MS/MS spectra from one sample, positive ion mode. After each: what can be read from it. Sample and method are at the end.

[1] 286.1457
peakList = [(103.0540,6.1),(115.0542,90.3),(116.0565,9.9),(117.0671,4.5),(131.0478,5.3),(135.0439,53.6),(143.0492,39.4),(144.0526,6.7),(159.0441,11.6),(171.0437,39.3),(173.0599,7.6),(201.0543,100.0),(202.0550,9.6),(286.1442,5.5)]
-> Level 2: Piperine | C17H19NO3 | [M+H]+ | O=C(C=CC=Cc1ccc2c(c1)OCO2)N1CCCCC1. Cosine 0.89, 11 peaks. Observed at 331 s.
Peak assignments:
- 103.0540 C8H7+ (C9H13NO3 lost)
- 115.0542 C9H7+ (C8H13NO3 lost)
- 135.0439 C8H7O2+ (C9H13NO lost)
- 143.0492 C10H7O+ (C7H13NO2 lost)
- 159.0441 C10H7O2+ (C7H13NO lost)
- 171.0437 C11H7O2+ (C6H13NO lost)
- 173.0599 C11H9O2+ (C6H11NO lost)
- 201.0543 C12H9O3+ (C5H11N lost)
- 286.1442 precursor

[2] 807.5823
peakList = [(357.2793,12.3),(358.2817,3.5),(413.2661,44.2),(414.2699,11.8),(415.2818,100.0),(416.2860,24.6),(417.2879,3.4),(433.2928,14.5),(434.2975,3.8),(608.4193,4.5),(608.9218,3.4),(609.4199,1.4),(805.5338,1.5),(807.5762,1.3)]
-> The ion is C48H80NaO8+. Observed at 360 s.
Peak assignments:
- 433.2928 C26H41O5+
- 807.5762 precursor

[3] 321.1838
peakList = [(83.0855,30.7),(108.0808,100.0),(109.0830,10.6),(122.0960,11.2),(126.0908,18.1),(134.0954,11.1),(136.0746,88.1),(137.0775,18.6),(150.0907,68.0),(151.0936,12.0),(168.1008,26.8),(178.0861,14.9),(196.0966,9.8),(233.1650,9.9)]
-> Ion C17H25N2O4+, likely [M+H]+ of C17H24N2O4; structure open. Observed at 238 s.
Peak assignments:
- 83.0855 C6H11+
- 108.0808 C7H10N+
- 122.0960 C8H12N+ (C9H13NO4 lost)
- 126.0908 C7H12NO+ (C10H13NO3 lost)
- 134.0954 C9H12N+ (C8H13NO4 lost)
- 136.0746 C8H10NO+ (C9H15NO3 lost)
- 150.0907 C9H12NO+ (C8H13NO3 lost)
- 168.1008 C9H14NO2+ (C8H11NO2 lost)
- 178.0861 C10H12NO2+ (C7H13NO2 lost)
- 196.0966 C10H14NO3+ (C7H11NO lost)

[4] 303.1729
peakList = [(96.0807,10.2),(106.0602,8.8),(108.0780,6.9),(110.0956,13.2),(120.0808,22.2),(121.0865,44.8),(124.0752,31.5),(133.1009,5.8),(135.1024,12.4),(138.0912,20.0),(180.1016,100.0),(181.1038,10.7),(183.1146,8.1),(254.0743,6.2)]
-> The ion is C17H23N2O3+. Observed at 282 s.
Peak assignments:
- 96.0807 C6H10N+
- 110.0956 C7H12N+ (C10H11NO3 lost)
- 120.0808 C8H10N+ (C9H13NO3 lost)
- 124.0752 C7H10NO+ (C10H13NO2 lost)
- 133.1009 C10H13+ (C7H10N2O3 lost)
- 138.0912 C8H12NO+ (C9H11NO2 lost)
- 180.1016 C10H14NO2+ (C7H9NO lost)

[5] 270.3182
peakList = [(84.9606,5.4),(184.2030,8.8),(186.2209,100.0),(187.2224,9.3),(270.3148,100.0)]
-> The ion is C18H40N+. Likely class: Organonitrogen compounds. Observed at 365 s.
Peak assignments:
- 186.2209 C12H28N+ (C6H12 lost)
- 270.3148 precursor

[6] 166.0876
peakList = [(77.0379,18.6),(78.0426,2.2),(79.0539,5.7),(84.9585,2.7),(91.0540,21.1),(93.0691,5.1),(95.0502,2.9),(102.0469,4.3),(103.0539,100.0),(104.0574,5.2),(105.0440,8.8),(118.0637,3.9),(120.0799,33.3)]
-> Putatively Phenylalanine (C9H11NO2, [M+H]+): OC(=O)C(N)Cc1ccccc1. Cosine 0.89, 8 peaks. Observed at 28 s.
Peak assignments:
- 77.0379 C6H5+ phenyl
- 79.0539 C6H7+ (C3H5NO2 lost)
- 91.0540 C7H7+ benzyl/tropylium
- 93.0691 C7H9+ (C2H3NO2 lost)
- 103.0539 C8H7+ (CH5NO2 lost)
- 118.0637 C8H8N+ (CH4O2 lost)
- 120.0799 C8H10N+ phenylalanine immonium

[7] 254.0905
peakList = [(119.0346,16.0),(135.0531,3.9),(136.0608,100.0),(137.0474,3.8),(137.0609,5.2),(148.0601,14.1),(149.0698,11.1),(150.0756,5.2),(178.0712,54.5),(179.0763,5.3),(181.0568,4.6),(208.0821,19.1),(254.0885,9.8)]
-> The ion is C9H12N5O4+. Observed at 18 s.
Peak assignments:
- 119.0346 C5H3N4+ (C4H9NO4 lost)
- 148.0601 C5H10NO4+ (C4H2N4 lost)
- 149.0698 C8H9N2O+ (CH3N3O3 lost)
- 178.0712 C7H8N5O+ (C2H4O3 lost)
- 208.0821 C8H10N5O2+ (CH2O2 lost)
- 254.0885 precursor

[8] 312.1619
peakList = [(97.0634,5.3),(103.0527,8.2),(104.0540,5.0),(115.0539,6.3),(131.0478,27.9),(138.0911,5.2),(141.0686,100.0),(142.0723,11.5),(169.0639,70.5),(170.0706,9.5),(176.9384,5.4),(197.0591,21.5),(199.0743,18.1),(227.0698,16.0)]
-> The ion is C19H22NO3+. Likely class: Benzodioxoles. Observed at 363 s.
Peak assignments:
- 97.0634 C6H9O+
- 115.0539 C9H7+ (C10H15NO3 lost)
- 131.0478 C9H7O+ (C10H15NO2 lost)
- 138.0911 C8H12NO+ (C11H10O2 lost)
- 141.0686 C11H9+ (C8H13NO3 lost)
- 169.0639 C12H9O+ (C7H13NO2 lost)
- 197.0591 C13H9O2+ (C6H13NO lost)
- 199.0743 C13H11O2+ (C6H11NO lost)
- 227.0698 C14H11O3+ (C5H11N lost)

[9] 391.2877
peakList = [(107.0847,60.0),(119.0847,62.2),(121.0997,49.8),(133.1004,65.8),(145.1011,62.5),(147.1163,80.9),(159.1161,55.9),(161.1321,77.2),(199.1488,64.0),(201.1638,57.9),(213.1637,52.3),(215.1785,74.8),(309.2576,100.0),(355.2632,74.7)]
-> 12-Ketolithocholic acid, C24H38O4, [M+H]+, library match (level 2). SMILES CC(CCC(=O)O)C1CCC2C3CCC4CC(O)CCC4(C)C3CC(=O)C12C. Observed at 327 s.
Peak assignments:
- 107.0847 C8H11+
- 119.0847 C9H11+
- 121.0997 C9H13+
- 133.1004 C10H13+
- 145.1011 C11H13+
- 147.1163 C11H15+
- 159.1161 C12H15+
- 161.1321 C12H17+
- 201.1638 C15H21+ (C9H18O4 lost)
- 213.1637 C16H21+ (C8H18O4 lost)
- 215.1785 C16H23+ (C8H16O4 lost)
- 309.2576 C23H33+ (CH6O4 lost)
- 355.2632 C24H35O2+ (2 H2O lost)

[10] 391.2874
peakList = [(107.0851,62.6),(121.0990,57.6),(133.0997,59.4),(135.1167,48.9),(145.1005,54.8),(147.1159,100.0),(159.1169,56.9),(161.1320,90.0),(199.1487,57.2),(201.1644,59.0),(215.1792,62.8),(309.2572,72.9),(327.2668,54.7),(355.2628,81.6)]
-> [M+H]+ of 12-Ketolithocholic acid (C24H38O4); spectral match. C1CC2C3CCC4CC(O)CCC4(C)C3CC(=O)C2(C)C1C(C)CCC(=O)O. Observed at 328 s.
Peak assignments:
- 107.0851 C8H11+
- 133.0997 C10H13+
- 135.1167 C10H15+
- 145.1005 C11H13+
- 147.1159 C11H15+
- 159.1169 C12H15+
- 161.1320 C12H17+
- 215.1792 C16H23+ (C8H16O4 lost)
- 309.2572 C23H33+ (CH6O4 lost)
- 327.2668 C23H35O+ (CH2O2 + H2O lost)
- 355.2628 C24H35O2+ (2 H2O lost)

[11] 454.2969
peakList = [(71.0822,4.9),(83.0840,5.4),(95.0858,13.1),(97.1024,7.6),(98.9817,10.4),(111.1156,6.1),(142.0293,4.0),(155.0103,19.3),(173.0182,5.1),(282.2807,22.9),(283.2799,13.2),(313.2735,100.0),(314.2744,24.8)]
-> Lipid: LPE 16:0 (C21H44NO7P, [M+H]+). Observed at 386 s.
Peak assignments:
- 95.0858 C7H11+
- 111.1156 C8H15+
- 155.0103 C3H8O5P+
- 313.2735 C19H37O3+ (C2H8NO4P lost)

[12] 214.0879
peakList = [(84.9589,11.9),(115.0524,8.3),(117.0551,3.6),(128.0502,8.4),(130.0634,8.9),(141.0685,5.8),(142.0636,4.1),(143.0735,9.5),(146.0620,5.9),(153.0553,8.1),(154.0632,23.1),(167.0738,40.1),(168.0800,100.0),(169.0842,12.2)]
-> The ion is C13H12NO2+. This ion alone may not settle the call. Observed at 120 s.
Peak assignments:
- 141.0685 C11H9+ (C2H3NO2 lost)
- 142.0636 C10H8N+ (C3H4O2 lost)
- 168.0800 C12H10N+ (CH2O2 lost)

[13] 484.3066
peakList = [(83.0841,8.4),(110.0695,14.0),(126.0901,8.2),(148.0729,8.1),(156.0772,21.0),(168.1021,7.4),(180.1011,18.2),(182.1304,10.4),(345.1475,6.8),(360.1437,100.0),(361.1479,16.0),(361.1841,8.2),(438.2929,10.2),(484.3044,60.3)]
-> No confident match or formula. Observed at 237 s.

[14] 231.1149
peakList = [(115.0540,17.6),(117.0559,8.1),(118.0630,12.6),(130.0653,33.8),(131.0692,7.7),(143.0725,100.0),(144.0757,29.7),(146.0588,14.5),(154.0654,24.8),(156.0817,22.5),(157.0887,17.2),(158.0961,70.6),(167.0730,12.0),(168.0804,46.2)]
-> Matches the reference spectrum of Tetrahydroharman-3-carboxylic acid. Formula C13H14N2O2, ion [M+H]+, structure CC1NC(C(=O)O)Cc2c1[nH]c1ccccc21. Observed at 115 s.
Peak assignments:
- 115.0540 C9H7+ (C4H8N2O2 lost)
- 130.0653 C9H8N+ indolylmethyl (quinolinium)
- 143.0725 C10H9N+•
- 146.0588 C9H8NO+ (C4H7NO lost)
- 154.0654 C11H8N+ (C2H7NO2 lost)
- 157.0887 C11H11N+•
- 158.0961 C11H12N+ (C2H3NO2 lost)
- 167.0730 C12H9N+•
- 168.0804 C12H10N+ (CH5NO2 lost)

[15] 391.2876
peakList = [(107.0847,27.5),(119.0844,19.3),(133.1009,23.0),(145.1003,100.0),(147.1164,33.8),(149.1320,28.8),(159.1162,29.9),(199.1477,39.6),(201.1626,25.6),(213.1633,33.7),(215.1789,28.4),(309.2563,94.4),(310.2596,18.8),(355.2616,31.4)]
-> Level 2: 12-Ketolithocholic acid | C24H38O4 | [M+H]+ | CC(CCC(=O)O)C1CCC2C3CCC4CC(O)CCC4(C)C3CC(=O)C12C. Observed at 341 s.
Peak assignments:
- 107.0847 C8H11+
- 119.0844 C9H11+
- 133.1009 C10H13+
- 145.1003 C11H13+
- 147.1164 C11H15+
- 149.1320 C11H17+
- 159.1162 C12H15+
- 199.1477 C15H19+ (C9H20O4 lost)
- 201.1626 C15H21+ (C9H18O4 lost)
- 213.1633 C16H21+ (C8H18O4 lost)
- 215.1789 C16H23+ (C8H16O4 lost)
- 309.2563 C23H33+ (CH6O4 lost)
- 355.2616 C24H35O2+ (2 H2O lost)

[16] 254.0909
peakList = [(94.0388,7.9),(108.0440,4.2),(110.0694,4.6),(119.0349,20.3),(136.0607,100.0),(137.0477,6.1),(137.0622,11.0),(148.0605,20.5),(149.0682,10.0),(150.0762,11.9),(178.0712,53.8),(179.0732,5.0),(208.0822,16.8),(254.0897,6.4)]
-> The ion is C9H12N5O4+. Observed at 17 s.
Peak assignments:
- 94.0388 C4H4N3+ (C5H8N2O4 lost)
- 108.0440 C6H6NO+ (C3H6N4O3 lost)
- 119.0349 C5H3N4+ (C4H9NO4 lost)
- 178.0712 C7H8N5O+ (C2H4O3 lost)
- 208.0822 C8H10N5O2+ (CH2O2 lost)
- 254.0897 precursor

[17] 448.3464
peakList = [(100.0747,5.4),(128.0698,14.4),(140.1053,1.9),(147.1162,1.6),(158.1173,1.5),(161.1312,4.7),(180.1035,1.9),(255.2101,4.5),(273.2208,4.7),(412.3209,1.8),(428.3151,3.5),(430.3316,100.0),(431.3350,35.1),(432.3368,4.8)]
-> The ion is C27H46NO4+. Observed at 245 s.
Peak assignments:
- 100.0747 C5H10NO+
- 128.0698 C6H10NO2+
- 161.1312 C12H17+
- 255.2101 C19H27+ (C8H19NO4 lost)
- 273.2208 C19H29O+ (C8H17NO3 lost)
- 430.3316 C27H44NO3+ (H2O lost)

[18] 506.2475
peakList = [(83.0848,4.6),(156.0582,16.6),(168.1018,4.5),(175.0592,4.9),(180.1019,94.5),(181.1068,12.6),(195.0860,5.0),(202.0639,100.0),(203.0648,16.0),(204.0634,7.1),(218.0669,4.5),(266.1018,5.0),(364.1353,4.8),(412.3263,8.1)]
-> No confident match or formula. Observed at 240 s.

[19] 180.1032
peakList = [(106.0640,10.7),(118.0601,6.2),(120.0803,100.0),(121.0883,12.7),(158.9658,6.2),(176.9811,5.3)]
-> The ion is C10H14NO2+. Likely class: Pyridines and derivatives. May be an in-source fragment. Observed at 289 s.
Peak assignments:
- 106.0640 C7H8N+ (C3H6O2 lost)
- 120.0803 C8H10N+ (C2H4O2 lost)
- 121.0883 C8H11N+•

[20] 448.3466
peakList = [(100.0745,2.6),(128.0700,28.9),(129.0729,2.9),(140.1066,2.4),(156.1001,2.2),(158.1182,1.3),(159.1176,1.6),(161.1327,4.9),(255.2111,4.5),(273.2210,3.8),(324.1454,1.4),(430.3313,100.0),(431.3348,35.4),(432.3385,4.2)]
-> The ion is C27H46NO4+. Observed at 252 s.
Peak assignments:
- 128.0700 C6H10NO2+
- 161.1327 C12H17+
- 430.3313 C27H44NO3+ (H2O lost)

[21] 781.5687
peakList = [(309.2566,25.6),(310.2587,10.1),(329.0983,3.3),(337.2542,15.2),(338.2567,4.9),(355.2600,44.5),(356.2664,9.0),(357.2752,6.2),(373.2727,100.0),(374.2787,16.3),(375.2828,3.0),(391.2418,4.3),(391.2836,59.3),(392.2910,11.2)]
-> The ion is C48H77O8+. Observed at 342 s.
Peak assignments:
- 309.2566 C23H33+
- 355.2600 C24H35O2+
- 373.2727 C24H37O3+
- 391.2418 C30H31+
- 391.2836 C24H39O4+
- 392.2910 C24H40O4+•
Ranked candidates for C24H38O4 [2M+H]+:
- 12-Ketolithocholic acid, CC(CCC(=O)O)C1CCC2C3CCC4CC(O)CCC4(C)C3CC(=O)C12C: 0.30
- something else: 0.70

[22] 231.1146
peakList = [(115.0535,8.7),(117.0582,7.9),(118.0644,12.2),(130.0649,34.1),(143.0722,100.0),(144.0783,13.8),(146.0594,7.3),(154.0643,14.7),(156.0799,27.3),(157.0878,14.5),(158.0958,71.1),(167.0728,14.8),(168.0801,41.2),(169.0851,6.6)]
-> [M+H]+ of Tetrahydroharman-3-carboxylic acid (C13H14N2O2); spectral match. CC1NC(C(=O)O)Cc2c1[nH]c1ccccc21. Observed at 120 s.
Peak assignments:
- 115.0535 C9H7+ (C4H8N2O2 lost)
- 118.0644 C8H8N+ (C5H7NO2 lost)
- 130.0649 C9H8N+ indolylmethyl (quinolinium)
- 143.0722 C10H9N+•
- 146.0594 C9H8NO+ (C4H7NO lost)
- 154.0643 C11H8N+ (C2H7NO2 lost)
- 156.0799 C11H10N+ (C2H5NO2 lost)
- 157.0878 C11H11N+•
- 158.0958 C11H12N+ (C2H3NO2 lost)
- 167.0728 C12H9N+•
- 168.0801 C12H10N+ (CH5NO2 lost)

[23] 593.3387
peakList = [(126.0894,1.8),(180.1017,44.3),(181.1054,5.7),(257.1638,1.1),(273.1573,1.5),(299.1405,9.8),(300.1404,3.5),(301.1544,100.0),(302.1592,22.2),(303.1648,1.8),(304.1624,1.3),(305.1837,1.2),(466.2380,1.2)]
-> The ion is C33H45N4O6+. Observed at 399 s.
Peak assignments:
- 180.1017 C10H14NO2+
- 301.1544 C17H21N2O3+

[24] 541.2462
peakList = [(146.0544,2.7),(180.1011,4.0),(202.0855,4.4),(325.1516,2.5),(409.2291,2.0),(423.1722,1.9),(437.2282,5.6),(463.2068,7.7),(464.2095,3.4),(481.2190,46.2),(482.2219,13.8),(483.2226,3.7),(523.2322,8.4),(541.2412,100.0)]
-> C24H30FN10O4+ fits the precursor and fragments; [M+H]+ of C24H29FN10O4. Structure not assigned. Observed at 280 s.
Peak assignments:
- 180.1011 C10H14NO2+
- 202.0855 C12H12NO2+
- 481.2190 C22H26FN10O2+ (C2H4O2 lost)
- 523.2322 C24H28FN10O3+ (H2O lost)
- 541.2412 precursor

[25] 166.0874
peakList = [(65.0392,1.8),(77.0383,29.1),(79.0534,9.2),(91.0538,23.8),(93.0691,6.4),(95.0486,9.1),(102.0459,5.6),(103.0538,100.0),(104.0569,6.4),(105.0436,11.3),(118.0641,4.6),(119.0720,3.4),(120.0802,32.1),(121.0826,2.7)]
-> [M+H]+, C9H11NO2, NC(Cc1ccccc1)C(=O)O, Phenylalanine [level 2]. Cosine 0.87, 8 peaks. Observed at 29 s.
Peak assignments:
- 77.0383 C6H5+ phenyl
- 79.0534 C6H7+ (C3H5NO2 lost)
- 91.0538 C7H7+ benzyl/tropylium
- 93.0691 C7H9+ (C2H3NO2 lost)
- 103.0538 C8H7+ (CH5NO2 lost)
- 118.0641 C8H8N+ (CH4O2 lost)
- 120.0802 C8H10N+ phenylalanine immonium

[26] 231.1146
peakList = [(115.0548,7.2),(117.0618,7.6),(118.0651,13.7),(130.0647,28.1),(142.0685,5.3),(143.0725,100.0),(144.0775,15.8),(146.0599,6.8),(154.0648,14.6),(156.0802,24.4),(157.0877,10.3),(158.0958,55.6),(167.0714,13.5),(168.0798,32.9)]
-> Neutral formula C13H14N2O2 ([M+H]+); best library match Tetrahydroharman-3-carboxylic acid, SMILES CC1NC(C(=O)O)Cc2c1[nH]c1ccccc21. Observed at 116 s.
Peak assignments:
- 118.0651 C8H8N+ (C5H7NO2 lost)
- 130.0647 C9H8N+ indolylmethyl (quinolinium)
- 143.0725 C10H9N+•
- 146.0599 C9H8NO+ (C4H7NO lost)
- 154.0648 C11H8N+ (C2H7NO2 lost)
- 156.0802 C11H10N+ (C2H5NO2 lost)
- 157.0877 C11H11N+•
- 158.0958 C11H12N+ (C2H3NO2 lost)
- 167.0714 C12H9N+•
- 168.0798 C12H10N+ (CH5NO2 lost)

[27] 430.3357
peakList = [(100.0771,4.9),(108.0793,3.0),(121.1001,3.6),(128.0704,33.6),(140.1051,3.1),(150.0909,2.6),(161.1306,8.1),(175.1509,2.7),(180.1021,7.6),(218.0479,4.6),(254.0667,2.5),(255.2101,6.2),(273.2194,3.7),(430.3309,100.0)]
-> The ion is C27H44NO3+. Observed at 252 s.
Peak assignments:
- 121.1001 C9H13+
- 128.0704 C6H10NO2+
- 150.0909 C9H12NO+
- 180.1021 C10H14NO2+
- 255.2101 C19H27+ (C8H17NO3 lost)
- 273.2194 C19H29O+ (C8H15NO2 lost)
- 430.3309 precursor

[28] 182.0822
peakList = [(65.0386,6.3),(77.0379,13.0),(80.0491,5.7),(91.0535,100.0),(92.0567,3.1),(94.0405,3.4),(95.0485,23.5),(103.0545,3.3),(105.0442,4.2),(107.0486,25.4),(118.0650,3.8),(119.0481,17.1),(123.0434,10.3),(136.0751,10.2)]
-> Tyrosine, C9H11NO3, [M+H]+, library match (level 2). SMILES NC(Cc1ccc(O)cc1)C(=O)O. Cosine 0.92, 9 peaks. Observed at 19 s.
Peak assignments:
- 65.0386 C5H5+ (C4H7NO3 lost)
- 77.0379 C6H5+ phenyl
- 91.0535 C7H7+ benzyl/tropylium
- 95.0485 C6H7O+ (C3H5NO2 lost)
- 103.0545 C8H7+ (CH5NO3 lost)
- 107.0486 C7H7O+ hydroxybenzyl
- 118.0650 C8H8N+ (CH2O2 + H2O lost)
- 119.0481 C8H7O+ (CH5NO2 lost)
- 123.0434 C7H7O2+ (C2H5NO lost)
- 136.0751 C8H10NO+ tyrosine immonium

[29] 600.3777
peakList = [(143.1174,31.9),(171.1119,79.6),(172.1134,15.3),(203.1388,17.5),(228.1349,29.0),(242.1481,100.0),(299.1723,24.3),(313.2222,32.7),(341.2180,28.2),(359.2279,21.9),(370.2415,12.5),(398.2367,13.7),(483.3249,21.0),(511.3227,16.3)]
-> Ion C27H50N7O8+, likely [M+H]+ of C27H49N7O8; structure open. Observed at 204 s.
Peak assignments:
- 143.1174 C7H15N2O+
- 171.1119 C8H15N2O2+
- 203.1388 C9H19N2O3+
- 242.1481 C11H20N3O3+
- 313.2222 C15H29N4O3+
- 359.2279 C16H31N4O5+
- 370.2415 C16H36NO8+
- 398.2367 C18H32N5O5+
- 511.3227 C24H43N6O6+ (C3H7NO2 lost)

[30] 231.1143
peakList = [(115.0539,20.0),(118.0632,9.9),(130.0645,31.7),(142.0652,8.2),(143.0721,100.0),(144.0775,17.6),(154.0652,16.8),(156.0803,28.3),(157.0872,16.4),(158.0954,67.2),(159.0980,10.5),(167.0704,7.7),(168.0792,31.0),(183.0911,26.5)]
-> C13H14N2O2, seen as [M+H]+. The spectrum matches Tetrahydroharman-3-carboxylic acid, CC1NC(C(=O)O)Cc2c1[nH]c1ccccc21 (MSI level 2). Observed at 152 s.
Peak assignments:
- 115.0539 C9H7+ (C4H8N2O2 lost)
- 130.0645 C9H8N+ indolylmethyl (quinolinium)
- 142.0652 C10H8N+ (C3H7NO2 lost)
- 143.0721 C10H9N+•
- 154.0652 C11H8N+ (C2H7NO2 lost)
- 156.0803 C11H10N+ (C2H5NO2 lost)
- 157.0872 C11H11N+•
- 158.0954 C11H12N+ (C2H3NO2 lost)
- 168.0792 C12H10N+ (CH5NO2 lost)

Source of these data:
Organism: Homo sapiens
Mass spectrometer: maXis
Preparation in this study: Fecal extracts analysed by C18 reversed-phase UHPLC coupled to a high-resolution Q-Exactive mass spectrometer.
Material: feces
Clinical group: healthy
Project: IBD Severity Part 2 Human Samples
Keywords: Human, IBD, Fecal, Serum
